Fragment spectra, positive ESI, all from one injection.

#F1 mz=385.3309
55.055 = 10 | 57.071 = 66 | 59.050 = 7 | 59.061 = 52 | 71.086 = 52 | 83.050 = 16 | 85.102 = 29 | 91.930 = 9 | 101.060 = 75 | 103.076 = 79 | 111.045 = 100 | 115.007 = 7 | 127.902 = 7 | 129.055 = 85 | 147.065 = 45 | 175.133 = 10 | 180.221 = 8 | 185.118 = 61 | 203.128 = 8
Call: Ion C23H45O4+, likely [M+H]+ of C23H44O4; structure open. Class: Fatty Acyls. tR 1.5 min.
Ranked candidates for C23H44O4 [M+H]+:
  CCCCCCCCCCCCCOC(=O)CCCCC(=O)OCC(C)C (in silico): 0.08
  CCCCCCCCCCCCCOC(=O)CCCCC(=O)OCCCC (in silico): 0.03
  none of these: 0.89
Peak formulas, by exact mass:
  m/z 203.128 C10H19O4+
  m/z 185.118 C10H17O3+
  m/z 175.133 C9H19O3+
  m/z 147.065 C6H11O4+
  m/z 129.055 C6H9O3+
  m/z 111.045 C6H7O2+
  m/z 103.076 C5H11O2+
  m/z 101.060 C5H9O2+
  m/z 85.102 C6H13+
  m/z 83.050 C5H7O+
  m/z 71.086 C5H11+
  m/z 59.050 C3H7O+
  m/z 57.071 C4H9+
  m/z 55.055 C4H7+

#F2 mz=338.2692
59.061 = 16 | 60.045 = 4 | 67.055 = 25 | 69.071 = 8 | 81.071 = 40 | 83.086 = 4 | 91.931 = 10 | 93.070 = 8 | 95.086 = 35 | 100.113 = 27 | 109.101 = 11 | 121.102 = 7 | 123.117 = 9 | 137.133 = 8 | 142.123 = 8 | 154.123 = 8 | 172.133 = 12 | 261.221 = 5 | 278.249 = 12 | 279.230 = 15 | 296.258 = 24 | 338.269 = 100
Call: The ion is C20H36NO3+. tR 2.2 min.
Peak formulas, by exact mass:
  m/z 338.269 C20H36NO3+ precursor
  m/z 296.258 C18H34NO2+
  m/z 278.249 C18H32NO+
  m/z 261.221 C18H29O+
  m/z 172.133 C9H18NO2+
  m/z 154.123 C9H16NO+
  m/z 142.123 C8H16NO+
  m/z 137.133 C10H17+
  m/z 123.117 C9H15+
  m/z 121.102 C9H13+
  m/z 109.101 C8H13+
  m/z 100.113 C6H14N+
  m/z 95.086 C7H11+
  m/z 93.070 C7H9+
  m/z 83.086 C6H11+
  m/z 81.071 C6H9+
  m/z 69.071 C5H9+
  m/z 67.055 C5H7+
  m/z 60.045 C2H6NO+

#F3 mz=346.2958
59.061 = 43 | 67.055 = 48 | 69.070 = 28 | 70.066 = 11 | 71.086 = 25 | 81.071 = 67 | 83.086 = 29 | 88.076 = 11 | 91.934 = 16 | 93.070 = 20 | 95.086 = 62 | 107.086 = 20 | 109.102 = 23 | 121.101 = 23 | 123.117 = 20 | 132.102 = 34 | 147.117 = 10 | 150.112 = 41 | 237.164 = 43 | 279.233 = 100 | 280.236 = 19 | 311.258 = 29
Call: The ion is C19H40NO4+. Class: Fatty Acyls. tR 2.6 min.
Peak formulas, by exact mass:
  m/z 311.258 C19H35O3+
  m/z 279.233 C18H31O2+
  m/z 150.112 C6H16NO3+
  m/z 147.117 C11H15+
  m/z 123.117 C9H15+
  m/z 121.101 C9H13+
  m/z 109.102 C8H13+
  m/z 107.086 C8H11+
  m/z 95.086 C7H11+
  m/z 93.070 C7H9+
  m/z 83.086 C6H11+
  m/z 81.071 C6H9+
  m/z 71.086 C5H11+
  m/z 69.070 C5H9+
  m/z 67.055 C5H7+

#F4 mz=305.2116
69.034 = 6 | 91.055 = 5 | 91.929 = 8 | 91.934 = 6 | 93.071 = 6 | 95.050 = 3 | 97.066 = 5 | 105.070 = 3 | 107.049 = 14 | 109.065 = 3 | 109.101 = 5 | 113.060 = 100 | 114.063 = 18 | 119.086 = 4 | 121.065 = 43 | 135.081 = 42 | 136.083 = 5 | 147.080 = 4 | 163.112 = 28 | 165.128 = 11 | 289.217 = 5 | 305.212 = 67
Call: The ion is C19H29O3+. tR 3.0 min.
Peak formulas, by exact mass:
  m/z 305.212 C19H29O3+ precursor
  m/z 165.128 C11H17O+
  m/z 163.112 C11H15O+
  m/z 147.080 C10H11O+
  m/z 135.081 C9H11O+
  m/z 121.065 C8H9O+
  m/z 119.086 C9H11+
  m/z 113.060 C6H9O2+
  m/z 109.101 C8H13+
  m/z 107.049 C7H7O+
  m/z 97.066 C6H9O+
  m/z 93.071 C7H9+
  m/z 91.055 C7H7+
  m/z 69.034 C4H5O+

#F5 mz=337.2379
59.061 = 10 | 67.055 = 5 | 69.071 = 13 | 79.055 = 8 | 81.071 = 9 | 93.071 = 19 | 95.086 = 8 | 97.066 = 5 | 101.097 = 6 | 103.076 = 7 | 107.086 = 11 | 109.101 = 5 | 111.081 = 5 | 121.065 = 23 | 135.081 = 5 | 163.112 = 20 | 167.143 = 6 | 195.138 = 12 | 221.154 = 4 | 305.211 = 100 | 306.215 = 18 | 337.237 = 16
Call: The ion is C20H33O4+. tR 3.0 min.
Peak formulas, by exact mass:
  m/z 337.237 C20H33O4+ precursor
  m/z 305.211 C19H29O3+
  m/z 221.154 C14H21O2+
  m/z 195.138 C12H19O2+
  m/z 167.143 C11H19O+
  m/z 163.112 C11H15O+
  m/z 135.081 C9H11O+
  m/z 121.065 C8H9O+
  m/z 111.081 C7H11O+
  m/z 109.101 C8H13+
  m/z 107.086 C8H11+
  m/z 103.076 C5H11O2+
  m/z 101.097 C6H13O+
  m/z 97.066 C6H9O+
  m/z 95.086 C7H11+
  m/z 93.071 C7H9+
  m/z 81.071 C6H9+
  m/z 79.055 C6H7+
  m/z 69.071 C5H9+
  m/z 67.055 C5H7+

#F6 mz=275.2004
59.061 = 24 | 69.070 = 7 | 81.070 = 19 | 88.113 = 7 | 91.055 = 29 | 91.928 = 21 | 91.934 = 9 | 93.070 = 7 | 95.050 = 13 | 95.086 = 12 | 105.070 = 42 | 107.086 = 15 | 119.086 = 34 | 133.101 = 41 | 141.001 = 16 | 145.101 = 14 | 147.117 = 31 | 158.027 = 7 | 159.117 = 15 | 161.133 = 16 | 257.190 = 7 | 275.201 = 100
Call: The ion is C18H27O2+. Class: Fatty Acyls. Possibly formed in the source. tR 3.1 min.
Peak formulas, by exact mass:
  m/z 275.201 C18H27O2+ precursor
  m/z 257.190 C18H25O+
  m/z 161.133 C12H17+
  m/z 159.117 C12H15+
  m/z 147.117 C11H15+
  m/z 145.101 C11H13+
  m/z 133.101 C10H13+
  m/z 119.086 C9H11+
  m/z 107.086 C8H11+
  m/z 105.070 C8H9+
  m/z 95.086 C7H11+
  m/z 95.050 C6H7O+
  m/z 93.070 C7H9+
  m/z 91.055 C7H7+
  m/z 81.070 C6H9+
  m/z 69.070 C5H9+

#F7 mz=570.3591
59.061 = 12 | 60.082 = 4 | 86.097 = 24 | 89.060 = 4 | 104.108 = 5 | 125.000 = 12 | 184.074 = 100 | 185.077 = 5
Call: The ion is C30H53NO7P+. Class: Glycerophospholipids. tR 3.1 min.
Peak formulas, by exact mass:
  m/z 125.000 C2H6O4P+
  m/z 104.108 C5H14NO+
  m/z 86.097 C5H12N+

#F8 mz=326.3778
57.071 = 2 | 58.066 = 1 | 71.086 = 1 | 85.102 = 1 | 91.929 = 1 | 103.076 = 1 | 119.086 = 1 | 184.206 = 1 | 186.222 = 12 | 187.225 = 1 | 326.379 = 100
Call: Didecyl-dimethylammonium, CCCCCCCCCC[N+](C)(C)CCCCCCCCCC or a close isomer (C22H48N, [M]+). Class: Organonitrogen compounds. tR 3.5 min.
Ranked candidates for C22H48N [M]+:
  Didecyl-dimethylammonium, CCCCCCCCCC[N+](C)(C)CCCCCCCCCC: 0.95
  none of these: 0.05
Peak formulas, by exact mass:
  m/z 326.379 C22H48N+ precursor
  m/z 186.222 C12H28N+
  m/z 184.206 C12H26N+
  m/z 85.102 C6H13+
  m/z 71.086 C5H11+
  m/z 58.066 C3H8N+
  m/z 57.071 C4H9+

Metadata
Organism or sample type: Homo sapiens
MS platform: Q-Exactive
Preparation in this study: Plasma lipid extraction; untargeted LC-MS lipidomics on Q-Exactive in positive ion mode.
Method: positive mode LC-MS, Q-Exactive
Clinical group: early-stage lung cancer
Material: plasma
Study: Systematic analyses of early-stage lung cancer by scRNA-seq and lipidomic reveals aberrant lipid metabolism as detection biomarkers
